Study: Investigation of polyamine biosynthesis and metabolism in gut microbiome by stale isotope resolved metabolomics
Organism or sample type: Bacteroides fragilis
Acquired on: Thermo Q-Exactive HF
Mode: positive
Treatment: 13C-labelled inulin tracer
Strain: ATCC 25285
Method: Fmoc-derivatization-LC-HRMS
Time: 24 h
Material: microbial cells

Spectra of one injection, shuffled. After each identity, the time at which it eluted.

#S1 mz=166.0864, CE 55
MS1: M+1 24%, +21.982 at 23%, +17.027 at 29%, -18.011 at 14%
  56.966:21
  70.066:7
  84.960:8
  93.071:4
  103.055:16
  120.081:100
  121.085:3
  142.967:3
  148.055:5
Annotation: Ion C9H12NO2+, likely [M+H]+ of C9H11NO2; structure open. Confidence 0.78. Observed at 4.4 min.
Possible structures (probability): Phenylalanine, NC(Cc1ccccc1)C(=O)O as [M+H]+, p=26% | Cinnamic acid, O=C(O)C=Cc1ccccc1 as [M+NH4]+, p=15% | other, p=59%

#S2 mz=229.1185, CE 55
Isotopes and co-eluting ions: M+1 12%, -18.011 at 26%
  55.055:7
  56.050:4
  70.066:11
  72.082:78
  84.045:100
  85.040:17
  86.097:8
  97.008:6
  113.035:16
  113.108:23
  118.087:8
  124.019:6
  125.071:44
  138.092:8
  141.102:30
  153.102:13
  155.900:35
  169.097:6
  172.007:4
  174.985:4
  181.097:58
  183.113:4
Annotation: Ion C10H17N2O4+, likely [M+H]+ of C10H16N2O4; structure open. Confidence 0.97. Observed at 2.5 min.

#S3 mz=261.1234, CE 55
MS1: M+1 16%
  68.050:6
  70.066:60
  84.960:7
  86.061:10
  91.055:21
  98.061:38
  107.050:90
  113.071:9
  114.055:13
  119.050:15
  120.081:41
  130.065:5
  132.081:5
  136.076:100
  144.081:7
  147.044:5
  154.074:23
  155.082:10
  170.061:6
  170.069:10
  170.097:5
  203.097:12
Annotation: Fragments: 136.076 C8H10NO+, 107.050 C7H7O+. Tentative: cyclo(tyrosyl-prolyl) (C14H16N2O3, [M+H]+), O=C1C(Cc2ccc(O)cc2)N=C(O)C2CCCN12, or a close isomer. Observed at 2.1 min.

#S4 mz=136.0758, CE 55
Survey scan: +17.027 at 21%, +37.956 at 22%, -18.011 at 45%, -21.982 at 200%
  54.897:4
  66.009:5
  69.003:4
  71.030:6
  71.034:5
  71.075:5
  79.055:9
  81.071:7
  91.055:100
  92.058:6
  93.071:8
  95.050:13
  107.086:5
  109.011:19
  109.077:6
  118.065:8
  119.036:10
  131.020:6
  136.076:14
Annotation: Fragment formulas: 95.050 C6H7O+, 91.055 C7H7+. The ion is C8H10NO+. Confidence 1.00. Observed at 3.7 min.

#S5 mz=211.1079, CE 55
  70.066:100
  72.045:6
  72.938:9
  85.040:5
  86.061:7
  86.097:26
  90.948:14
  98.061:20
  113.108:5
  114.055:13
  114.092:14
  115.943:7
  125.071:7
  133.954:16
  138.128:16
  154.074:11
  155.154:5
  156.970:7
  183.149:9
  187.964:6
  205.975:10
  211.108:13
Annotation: Fragments: 86.097 C5H12N+, 70.066 C4H8N+. Ion C10H15N2O3+, likely [M+H]+ of C10H14N2O3; structure open. Confidence 0.94. Observed at 1.5 min.
Possible structures for C10H14N2O3 [M+H]+ (probability): Cyclic-Pro-hyp, O=C1C2CC(O)CN2C(=O)C2CCCN12, p=22% | other, p=78%

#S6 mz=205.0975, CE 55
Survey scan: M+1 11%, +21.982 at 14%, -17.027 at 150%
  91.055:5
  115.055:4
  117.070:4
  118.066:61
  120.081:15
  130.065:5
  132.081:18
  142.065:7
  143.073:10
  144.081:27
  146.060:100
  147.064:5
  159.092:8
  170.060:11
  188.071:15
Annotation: Fragments: 146.060 C9H8NO+, 144.081 C10H10N+, 118.066 C8H8N+. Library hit: Tryptophan; C11H12N2O2; [M+H]+; NC(Cc1c[nH]c2ccccc12)C(=O)O. Observed at 1.2 min.

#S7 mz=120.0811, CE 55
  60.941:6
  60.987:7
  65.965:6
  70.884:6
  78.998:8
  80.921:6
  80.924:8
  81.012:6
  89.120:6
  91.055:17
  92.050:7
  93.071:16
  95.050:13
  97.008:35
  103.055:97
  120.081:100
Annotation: Assigned ions: 103.055 C8H7+, 93.071 C7H9+, 92.050 C6H6N+, 91.055 C7H7+. The ion is C8H10N+. Possibly formed in the source. Confidence 1.00. Observed at 4.7 min.

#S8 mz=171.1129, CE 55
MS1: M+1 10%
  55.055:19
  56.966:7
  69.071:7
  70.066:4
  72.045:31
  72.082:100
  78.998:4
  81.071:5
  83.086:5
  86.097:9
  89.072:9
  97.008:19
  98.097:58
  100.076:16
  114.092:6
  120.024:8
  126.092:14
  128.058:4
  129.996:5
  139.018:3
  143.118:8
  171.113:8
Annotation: Main product ions: 126.092 C7H12NO+, 100.076 C5H10NO+, 98.097 C6H12N+, 72.082 C4H10N+, 72.045 C3H6NO+, 55.055 C4H7+. The ion is C8H15N2O2+. Confidence 1.00. Observed at 2.2 min.

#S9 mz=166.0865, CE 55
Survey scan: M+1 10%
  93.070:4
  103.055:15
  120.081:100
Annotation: Main product ions: 120.081 C8H10N+, 103.055 C8H7+. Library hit: Phenylalanine; C9H11NO2; [M+H]+; NC(Cc1ccccc1)C(=O)O. Observed at 1.6 min.

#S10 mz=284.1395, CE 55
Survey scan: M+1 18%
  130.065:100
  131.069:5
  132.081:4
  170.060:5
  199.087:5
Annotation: [M+H]+ of cyclo(L-Trp-L-Pro) (C16H17N3O2); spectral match. c1cccc2c(CC3NC(=O)C4CCCN4C3=O)c[nH]c12 Isomers are not excluded. Observed at 4.8 min.

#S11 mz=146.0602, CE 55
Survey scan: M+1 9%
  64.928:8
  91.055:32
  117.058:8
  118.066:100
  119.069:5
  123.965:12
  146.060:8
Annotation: Peaks explained: 118.066 C8H8N+, 91.055 C7H7+. The ion is C9H8NO+. Confidence 1.00. Observed at 5.3 min.

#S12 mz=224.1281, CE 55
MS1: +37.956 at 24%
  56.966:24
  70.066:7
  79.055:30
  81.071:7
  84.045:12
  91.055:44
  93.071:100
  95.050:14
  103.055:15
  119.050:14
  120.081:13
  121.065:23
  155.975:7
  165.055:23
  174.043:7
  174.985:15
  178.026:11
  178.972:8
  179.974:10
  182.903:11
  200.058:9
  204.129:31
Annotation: Assigned ions: 165.055 C9H9O3+, 93.071 C7H9+, 91.055 C7H7+, 79.055 C6H7+. The ion is C12H18NO3+. Confidence 0.99. Observed at 4.3 min.

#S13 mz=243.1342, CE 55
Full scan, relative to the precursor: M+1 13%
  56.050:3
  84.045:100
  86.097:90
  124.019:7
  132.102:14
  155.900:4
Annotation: Main product ions: 86.097 C5H12N+, 84.045 C4H6NO+. The ion is C11H19N2O4+. Confidence 1.00. Observed at 4.1 min.

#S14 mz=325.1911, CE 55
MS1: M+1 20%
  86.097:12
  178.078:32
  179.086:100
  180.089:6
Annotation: Main product ions: 179.086 C14H11+, 86.097 C5H12N+. The ion is C20H25N2O2+. Confidence 1.00. Observed at 5.8 min.

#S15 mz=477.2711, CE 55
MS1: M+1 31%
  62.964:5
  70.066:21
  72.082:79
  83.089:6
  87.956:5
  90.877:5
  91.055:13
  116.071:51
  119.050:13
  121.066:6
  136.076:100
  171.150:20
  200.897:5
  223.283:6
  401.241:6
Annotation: Fragment formulas: 136.076 C8H10NO+, 116.071 C5H10NO2+, 72.082 C4H10N+. Ion C24H37N4O6+, likely [M+H]+ of C24H36N4O6; structure open. Confidence 0.98. Observed at 3.5 min.
Possible structures for C24H36N4O6 [M+H]+ (probability): CC(C)C(N)C(=O)NC(C(=O)NC(Cc1ccc(O)cc1)C(=O)N1CCCC1C(=O)O)C(C)C (in silico), p=12% | other, p=88%
